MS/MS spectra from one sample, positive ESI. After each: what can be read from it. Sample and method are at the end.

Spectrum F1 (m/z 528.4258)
Large (> 25 %): 81.0701 [C6H9+]; 167.1068 [C10H15O2+]; 191.1067 [C12H15O2+]; 209.1173 [C12H17O3+]; 493.3888 [C30H53O5+ (loss of H2O + NH3)]
Small (≤ 25 %): 57.0704 [C4H9+]; 95.0856 [C7H11+]; 99.0441 [C5H7O2+]; 101.0598 [C5H9O2+]; 107.0855 [C8H11+]; 109.1013 [C8H13+]; 121.1012 [C9H13+]; 125.0597 [C7H9O2+]; 129.0547 [C6H9O3+]; 131.0855 [C10H11+]; 145.1013 [C11H13+]; 149.0962 [C10H13O+]; 163.1118 [C11H15O+]; 181.1224 [C11H17O2+]; 210.1206; 227.1280 [C12H19O4+]; 494.3924
Annotation: Likely formula C30H54O6 ([M+NH4]+, ion C30H58NO6+). Retention 346 s.

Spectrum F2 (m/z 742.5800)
Large (> 25 %): 57.0340 [C3H5O+]; 59.0497 [C3H7O+]; 262.2529 [C18H32N+]
Small (≤ 25 %): 57.0704; 81.0700 [C6H9+]; 93.0701; 94.0653 [C6H8N+]; 95.0857 [C7H11+]; 97.1012 [C7H13+]; 99.0804 [C6H11O+]; 107.0858; 117.0909 [C6H13O2+]; 119.0856 [C9H11+]; 121.1019 [C9H13+]; 157.1226 [C9H17O2+]; 233.2265; 245.2263 [C18H29+]; 250.2530 [C17H32N+]; 263.2576; 280.2644 [C18H34NO+]; 544.5084 [C36H66NO2+]; 562.5178
Annotation: [M+H]+ of HexCer 36:2;O3, C42H79NO9. Retention 379 s.

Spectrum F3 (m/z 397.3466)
Large (> 25 %): 397.3467 [C28H45O+ (precursor)]
Small (≤ 25 %): 57.0703 [C4H9+]; 69.0702 [C5H9+]; 71.0857 [C5H11+]; 81.0701 [C6H9+]; 83.0857 [C6H11+]; 95.0856 [C7H11+]; 97.1012 [C7H13+]; 107.0492 [C7H7O+]; 107.0855 [C8H11+]; 109.1014 [C8H13+]; 121.1013 [C9H13+]; 123.1166 [C9H15+]; 135.1165 [C10H15+]; 145.1014 [C11H13+]; 149.1325 [C11H17+]; 157.1016 [C12H13+]; 161.0959 [C11H13O+]; 163.1483 [C12H19+]; 175.1120 [C12H15O+]; 177.1638 [C13H21+]; 261.2575 [C19H33+]
Annotation: Likely formula C28H44O ([M+H]+, ion C28H45O+). Likely class: Steroids and steroid derivatives. Retention 388 s.
Possible structures for C28H44O [M+H]+ (probability): 0.10 campesta-3,5-dien-7-one, CC(C)C(C)CCC(C)C1CCC2C3C(=O)C=C4C=CCCC4(C)C3CCC12C | 0.90 not listed

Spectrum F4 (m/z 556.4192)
Large (> 25 %): 95.0856 [C7H11+]; 135.1169 [C10H15+]; 163.1118 [C11H15O+]; 227.1280 [C12H19O4+]; 283.1534 [C15H23O5+]; 293.2104 [C18H29O3+]; 313.2731 [C19H37O3+]; 521.3835 [C31H53O6+ (loss of H2O + NH3)]
Small (≤ 25 %): 57.0704 [C4H9+]; 69.0703 [C5H9+]; 71.0859 [C5H11+]; 81.0701 [C6H9+]; 83.0856 [C6H11+]; 87.0442 [C4H7O2+]; 89.0597; 93.0698 [C7H9+]; 109.1012 [C8H13+]; 121.1012 [C9H13+]; 145.1011 [C11H13+]; 181.1225 [C11H17O2+]; 314.2764; 522.3871
Annotation: Likely formula C31H54O7 ([M+NH4]+, ion C31H58NO7+). Likely class: Glycerolipids. Retention 332 s.

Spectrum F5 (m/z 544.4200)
Large (> 25 %): 57.0704 [C4H9+]; 71.0858 [C5H11+]; 81.0701 [C6H9+]; 95.0855 [C7H11+]; 123.0805 [C8H11O+]; 187.0965 [C9H15O4+]; 207.1017 [C12H15O3+]; 243.1226 [C12H19O5+]; 341.3052 [C21H41O3+]; 509.3835 [C30H53O6+ (loss of H2O + NH3)]
Small (≤ 25 %): 83.0858 [C6H11+]; 85.1014 [C6H13+]; 99.0442 [C5H7O2+]; 105.0699 [C8H9+]; 109.1012 [C8H13+]; 141.0910 [C8H13O2+]; 151.0755 [C9H11O2+]; 165.0912 [C10H13O2+]; 169.0858 [C9H13O3+]; 225.1125 [C12H17O4+]; 342.3079; 510.3862
Annotation: Likely formula C30H54O7 ([M+NH4]+, ion C30H58NO7+). Retention 336 s.

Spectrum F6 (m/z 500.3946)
Large (> 25 %): 81.0701 [C6H9+]; 191.1066 [C12H15O2+]; 209.1173 [C12H17O3+]; 459.3233; 465.3573 [C28H49O5+ (loss of H2O + NH3)]
Small (≤ 25 %): 57.0704 [C4H9+]; 71.0859 [C5H11+]; 95.0855 [C7H11+]; 101.0598 [C5H9O2+]; 107.0855 [C8H11+]; 109.1012 [C8H13+]; 121.1012 [C9H13+]; 125.0598 [C7H9O2+]; 129.0547 [C6H9O3+]; 131.0854 [C10H11+]; 149.0962 [C10H13O+]; 163.1118 [C11H15O+]; 167.1068 [C10H15O2+]; 210.1207; 227.1281 [C12H19O4+]; 460.3273; 466.3608
Annotation: Likely formula C28H50O6 ([M+NH4]+, ion C28H54NO6+). Retention 332 s.

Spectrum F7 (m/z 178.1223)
Large (> 25 %): 119.0492 [C8H7O+ (loss of C3H9N)]; 178.1225 [C11H16NO+ (precursor)]
Small (≤ 25 %): 58.0656 [C3H8N+]; 88.0215; 91.0542 [C7H7+ (loss of C4H9NO)]; 95.0602; 120.0523; 126.0660; 135.0916; 136.0868; 137.0708; 137.0822; 137.1072
Annotation: Composition C11H16NO+; not identified further. Retention 384 s.
Possible structures for C11H16NO [M]+ (probability): 0.08 (2-formylphenyl)methyl-trimethylazanium, C[N+](C)(C)Cc1ccccc1C=O | 0.05 (3-formylphenyl)methyl-trimethylazanium, C[N+](C)(C)Cc1cccc(C=O)c1 | 0.87 not listed

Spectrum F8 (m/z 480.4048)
Large (> 25 %): 111.0442 [C6H7O2+]; 133.1013 [C10H13+]; 161.0964 [C11H13O+]; 179.1069 [C11H15O2+]
Small (≤ 25 %): 69.0339 [C4H5O+]; 79.0544; 81.0702 [C6H9+]; 93.0701 [C7H9+]; 97.0287 [C5H5O2+]; 105.0701 [C8H9+]; 107.0857 [C8H11+]; 112.0477; 121.1016; 123.1168; 134.1047; 135.1171 [C10H15+]; 143.0856 [C11H11+]; 151.1119 [C10H15O+]; 162.0996; 180.1102
Annotation: Likely formula C29H50O4 ([M+NH4]+, ion C29H54NO4+). Retention 360 s.

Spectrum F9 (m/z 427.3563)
Large (> 25 %): 81.0701 [C6H9+]; 95.0855 [C7H11+]; 109.1011 [C8H13+]; 427.3569 [C29H47O2+ (precursor)]
Small (≤ 25 %): 57.0703 [C4H9+]; 69.0702 [C5H9+]; 71.0858 [C5H11+]; 83.0857 [C6H11+]; 93.0699 [C7H9+]; 97.1012 [C7H13+]; 106.0499; 107.0856 [C8H11+]; 121.1011 [C9H13+]; 123.1167 [C9H15+]; 133.1012 [C10H13+]; 135.1169 [C10H15+]; 149.1324 [C11H17+]; 161.1326 [C12H17+]; 173.0957 [C12H13O+]; 175.1119 [C12H15O+]; 191.1064 [C12H15O2+]; 409.3462 [C29H45O+ (loss of H2O)]
Annotation: Composition C29H47O2+; not identified further. Likely class: Steroids and steroid derivatives. Retention 339 s.
Possible structures for C29H46O2 [M+H]+ (probability): 0.07 CCC(CCC(C)C1CCC2(C)C1CCC1C2CC(=O)C2=CC(=O)CCC21C)C(C)C | 0.06 CCC(CCC(C)C1CCC2C3=CC(=O)C4CC(=O)CCC4(C)C3CCC21C)C(C)C (in silico) | 0.87 not listed

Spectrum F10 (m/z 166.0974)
Large (> 25 %): 124.0870 [C6H10N3+ (loss of C2H2O)]; 166.0976 [C8H12N3O+ (precursor)]
Small (≤ 25 %): 83.0606; 84.0446 [C4H6NO+ (loss of C4H6N2)]; 84.9460; 85.0398 [C3H5N2O+ (loss of C5H7N)]; 102.9564; 125.0711 [C6H9N2O+ (loss of C2H3N)]; 125.0822; 125.0906; 125.9724; 126.0662 [C5H8N3O+ (loss of C3H4)]; 148.0870 [C8H10N3+ (loss of H2O)]; 149.0711 [C8H9N2O+ (loss of NH3)]
Annotation: Composition C8H12N3O+; not identified further. Retention 372 s.

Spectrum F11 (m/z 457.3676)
Large (> 25 %): 81.0701 [C6H9+]; 95.0856 [C7H11+]; 101.0711; 109.1013 [C8H13+]; 137.1324 [C10H17+]; 243.2105 [C18H27+]; 439.3574 [C30H47O2+ (loss of H2O)]; 440.3594; 457.3670 [C30H49O3+ (precursor)]
Small (≤ 25 %): 57.0704 [C4H9+]; 59.0608; 69.0701 [C5H9+]; 83.0858 [C6H11+]; 93.0700 [C7H9+]; 97.1012 [C7H13+]; 107.0855 [C8H11+]; 121.1013 [C9H13+]; 123.1169 [C9H15+]; 139.0752 [C8H11O2+]; 175.1481 [C13H19+]; 301.2160 [C20H29O2+]; 411.3615 [C29H47O+ (loss of CH2O2)]
Annotation: Likely formula C30H48O3 ([M+H]+, ion C30H49O3+). Retention 336 s.

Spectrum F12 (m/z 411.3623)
Large (> 25 %): 411.3626 [C29H47O+ (precursor)]
Small (≤ 25 %): 57.0704 [C4H9+]; 69.0702 [C5H9+]; 71.0860 [C5H11+]; 79.0545 [C6H7+]; 81.0702 [C6H9+]; 83.0857 [C6H11+]; 85.1013 [C6H13+]; 93.0702 [C7H9+]; 95.0857 [C7H11+]; 97.1014 [C7H13+]; 107.0492 [C7H7O+]; 107.0859 [C8H11+]; 109.1013 [C8H13+]; 121.1017 [C9H13+]; 123.1171 [C9H15+]; 135.1169 [C10H15+]; 145.1011 [C11H13+]; 147.1169; 157.1017 [C12H13+]; 163.1480 [C12H19+]; 393.3514 [C29H45+ (loss of H2O)]
Annotation: Composition C29H47O+; not identified further. Likely class: Steroids and steroid derivatives. Retention 365 s.

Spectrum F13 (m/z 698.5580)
Large (> 25 %): 264.2686 [C18H34N+]
Small (≤ 25 %): 81.0701 [C6H9+]; 95.0856; 252.2686 [C17H34N+]; 265.2720; 272.2575; 282.2789 [C18H36NO+]; 518.4931 [C34H64NO2+]; 519.4976
Annotation: [M+H]+ of HexCer 18:1;O2/16:1, C40H75NO8 (rule-based lipid annotation). Double-bond positions are not determined. Retention 364 s.

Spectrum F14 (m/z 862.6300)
Large (> 25 %): 264.2685 [C18H34N+]
Small (≤ 25 %): 252.2693 [C17H34N+]; 265.2721; 282.2784 [C18H36NO+]; 520.5084 [C34H66NO2+]; 521.5123
Annotation: Lipid Hex2Cer 18:1;O2/16:0 (C46H87NO13, [M+H]+), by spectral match. (dihexosylceramide). Retention 361 s.

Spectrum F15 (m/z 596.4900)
Large (> 25 %): 167.1069 [C10H15O2+]; 183.1018 [C10H15O3+]; 195.1017 [C11H15O3+]; 277.1796 [C17H25O3+]; 295.1900 [C17H27O4+]
Small (≤ 25 %): 125.0962 [C8H13O+]; 133.1013 [C10H13+]; 135.0806 [C9H11O+]; 139.0755 [C8H11O2+]; 139.1118 [C9H15O+]; 145.1013 [C11H13+]; 149.0962 [C10H13O+]; 151.0755 [C9H11O2+]; 151.1119 [C10H15O+]; 153.0912 [C9H13O2+]; 165.0912 [C10H13O2+]; 169.0862 [C9H13O3+]; 177.0912 [C11H13O2+]; 196.1051; 213.1123 [C11H17O4+]; 259.1693 [C17H23O2+]; 411.3630
Annotation: Likely formula C35H62O6 ([M+NH4]+, ion C35H66NO6+). Retention 366 s.

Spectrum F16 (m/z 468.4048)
Large (> 25 %): 81.0701 [C6H9+]; 135.1170 [C10H15+]; 177.1273 [C12H17O+]; 195.1380 [C12H19O2+]
Small (≤ 25 %): 57.0704 [C4H9+]; 69.0703 [C5H9+]; 71.0860 [C5H11+]; 83.0857 [C6H11+]; 85.0649 [C5H9O+]; 85.1014 [C6H13+]; 89.0598; 93.0700 [C7H9+]; 95.0856 [C7H11+]; 97.0649 [C6H9O+]; 107.0855 [C8H11+]; 109.1011 [C8H13+]; 121.1012 [C9H13+]; 133.1012 [C10H13+]; 149.0967 [C10H13O+]; 149.1323 [C11H17+]; 159.1172 [C12H15+]; 193.1218 [C12H17O2+]
Annotation: Composition C28H54NO4+; not identified further. Retention 356 s.

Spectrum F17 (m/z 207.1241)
Large (> 25 %): 165.1137 [C8H13N4+ (loss of C2H2O)]; 166.0977 [C8H12N3O+ (loss of C2H3N)]
Small (≤ 25 %): 83.0606 [C4H7N2+]; 115.9642; 124.0871 [C6H10N3+ (loss of C4H5NO)]; 133.9749; 148.0870 [C8H10N3+ (loss of C2H5NO)]; 149.0712 [C8H9N2O+ (loss of C2H6N2)]; 150.0663 [C7H8N3O+ (loss of C3H7N)]; 166.1170; 190.0977 [C10H12N3O+ (loss of NH3)]; 207.1248 [C10H15N4O+ (precursor)]
Annotation: Composition C10H15N4O+; not identified further. Retention 382 s.

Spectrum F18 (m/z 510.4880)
Large (> 25 %): 236.2373 [C16H30N+]; 264.2685 [C18H34N+]
Small (≤ 25 %): 57.0703 [C4H9+]; 81.0701 [C6H9+]; 82.0654 [C5H8N+]; 89.0597; 95.0855 [C7H11+]; 224.2376 [C15H30N+]; 237.2406; 252.2682 [C17H34N+]; 254.2471 [C16H32NO+]; 265.2719; 282.2791 [C18H36NO+]; 492.4782 [C32H62NO2+ (loss of H2O)]; 493.4806
Annotation: [M+H]+ of Cer 32:1;O2, C32H63NO3 (rule-based lipid annotation). Retention 387 s.

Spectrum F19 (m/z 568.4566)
Large (> 25 %): 125.0963 [C8H13O+]; 151.1119 [C10H15O+]; 153.0910 [C9H13O2+]; 165.0911 [C10H13O2+]; 167.1068 [C10H15O2+]; 183.1017 [C10H15O3+]; 195.1016 [C11H15O3+]; 213.1124 [C11H17O4+]; 277.1794 [C17H25O3+]; 295.1899 [C17H27O4+]
Small (≤ 25 %): 101.0598 [C5H9O2+]; 107.0857 [C8H11+]; 109.1012 [C8H13+]; 111.0806 [C7H11O+]; 133.1012 [C10H13+]; 139.0755 [C8H11O2+]; 139.1118 [C9H15O+]; 149.0963 [C10H13O+]; 151.0754 [C9H11O2+]; 169.0862 [C9H13O3+]; 177.0909 [C11H13O2+]; 259.1690 [C17H23O2+]
Annotation: Likely formula C33H58O6 ([M+NH4]+, ion C33H62NO6+). Retention 349 s.

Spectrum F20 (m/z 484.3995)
Large (> 25 %): 85.0649 [C5H9O+]; 99.0441 [C5H7O2+]; 101.0597 [C5H9O2+]; 113.0597 [C6H9O2+]; 133.1011 [C10H13+]; 175.1118 [C12H15O+]; 193.1222 [C12H17O2+]; 211.1328 [C12H19O3+]
Small (≤ 25 %): 55.0547 [C4H7+]; 81.0700 [C6H9+]; 83.0856 [C6H11+]; 95.0855 [C7H11+]; 105.0698 [C8H9+]; 119.0855 [C9H11+]; 129.0546 [C6H9O3+]; 147.1168 [C11H15+]; 151.1118 [C10H15O+]; 157.1012 [C12H13+]; 165.1275 [C11H17O+]; 176.1149; 194.1255; 212.1362
Annotation: Likely formula C28H50O5 ([M+NH4]+, ion C28H54NO5+). Retention 341 s.

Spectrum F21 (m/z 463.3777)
Large (> 25 %): 57.0704 [C4H9+]; 81.0702 [C6H9+]; 125.0598 [C7H9O2+]; 137.0599 [C8H9O2+]; 179.0706 [C10H11O3+]; 417.3729 [C28H49O2+ (loss of CH2O2)]; 445.3651
Small (≤ 25 %): 69.0703 [C5H9+]; 71.0860 [C5H11+]; 83.0856 [C6H11+]; 85.1013 [C6H13+]; 93.0698 [C7H9+]; 95.0859 [C7H11+]; 97.1015 [C7H13+]; 109.1014 [C8H13+]; 111.1173 [C8H15+]; 139.0756 [C8H11O2+]; 151.0754 [C9H11O2+]; 167.0707 [C9H11O3+]; 180.0737; 418.3761; 446.3724
Annotation: Likely formula C29H50O4 ([M+H]+, ion C29H51O4+). Retention 362 s.
Possible structures for C29H50O4 [M+H]+ (probability): 0.06 CC(=O)C12OC(C)(CCCC(C)CCCC(C)CCCC(C)C)CCC1(O)C(=O)C(C)=C2C | 0.06 Alpha-Tocospiro A, CC(=O)C1(O)C(C)=C(C)C(=O)C12CCC(C)(CCCC(C)CCCC(C)CCCC(C)C)O2 | 0.04 CC1=C2CCC(C)(CCCC(C)CCCC(C)CCCC(C)C)OC23OC3(C)C(C)(O)C1=O | 0.84 not listed

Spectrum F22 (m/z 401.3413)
Large (> 25 %): 127.0755 [C7H11O2+]; 291.2678 [C20H35O+]
Small (≤ 25 %): 57.0704 [C4H9+]; 69.0702 [C5H9+]; 71.0858 [C5H11+]; 81.0700 [C6H9+]; 83.0855; 85.0649; 85.1013; 95.0856 [C7H11+]; 97.1013 [C7H13+]; 109.0649 [C7H9O+]; 123.1168; 133.1012 [C10H13+]; 135.1170; 151.1118; 292.2711; 383.3309 [C27H43O+ (loss of H2O)]; 384.3350; 401.3399 [C27H45O2+ (precursor)]
Annotation: Ion formula probably C27H45O2+. Retention 334 s.

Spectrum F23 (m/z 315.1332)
Large (> 25 %): 255.1127 [C15H15N2O2+ (loss of C2H4O2)]; 297.1228 [C17H17N2O3+ (loss of H2O)]
Small (≤ 25 %): 149.0598 [C9H9O2+]; 227.1180 [C14H15N2O+ (loss of C3H4O3)]; 228.1215; 240.0891 [C14H12N2O2+•]; 256.1160; 269.1282 [C16H17N2O2+ (loss of CH2O2)]; 287.1387 [C16H19N2O3+ (loss of CO)]; 298.1261; 315.1328 [C17H19N2O4+ (precursor)]
Annotation: Likely formula C17H18N2O4 ([M+H]+, ion C17H19N2O4+). Retention 336 s.

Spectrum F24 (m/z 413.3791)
Large (> 25 %): 57.0704 [C4H9+]; 69.0702 [C5H9+]; 71.0858 [C5H11+]; 81.0700 [C6H9+]; 95.0855 [C7H11+]; 109.1013 [C8H13+]; 133.1011 [C10H13+]; 147.1168 [C11H15+]; 159.1170 [C12H15+]; 161.1325 [C12H17+]; 173.1328 [C13H17+]; 177.1275 [C12H17O+]; 199.1480 [C15H19+]; 255.2111 [C19H27+]; 395.3681 [C29H47+ (loss of H2O)]; 396.3721; 413.3792 [C29H49O+ (precursor)]
Small (≤ 25 %): 123.1168 [C9H15+]; 145.1011 [C11H13+]; 149.1328 [C11H17+]; 187.1479 [C14H19+]; 213.1642 [C16H21+]
Annotation: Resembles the [M+H-H2O]+ spectrum of 7alpha-Hydroxycholesterol (CC(C)CCCC(C)C1CCC2C3C(O)C=C4CC(O)CCC4(C)C3CCC12C, m/z 385.3465); the precursor differs by +C2H4. 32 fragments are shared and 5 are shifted. That gives C29H49O+. The link is tentative. Retention 348 s.

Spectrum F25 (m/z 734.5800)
Large (> 25 %): 60.0448 [C2H6NO+]; 264.2683 [C18H34N+]; 282.2784 [C18H36NO+]; 300.2887 [C18H38NO2+]; 554.5147 [C34H68NO4+]; 555.5168
Small (≤ 25 %): 57.0704 [C4H9+]; 69.0702 [C5H9+]; 71.0859 [C5H11+]; 81.0703 [C6H9+]; 83.0857 [C6H11+]; 85.1014 [C6H13+]; 89.0598; 95.0857 [C7H11+]; 133.0858; 252.2683 [C17H34N+]; 265.2486; 283.2825; 323.2578 [C20H35O3+]; 536.5020 [C34H66NO3+]; 572.5245 [C34H70NO5+]; 573.5288
Annotation: Likely formula C40H79NO10 ([M+H]+, ion C40H80NO10+). Retention 353 s.

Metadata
Organism: Homo sapiens
Acquired on: Q Exactive
This injection: material: feces; method: C18 reverse phase, positive ESI, Q Exactive; extract: ethanol-water (9:1); time: day 5
MassIVE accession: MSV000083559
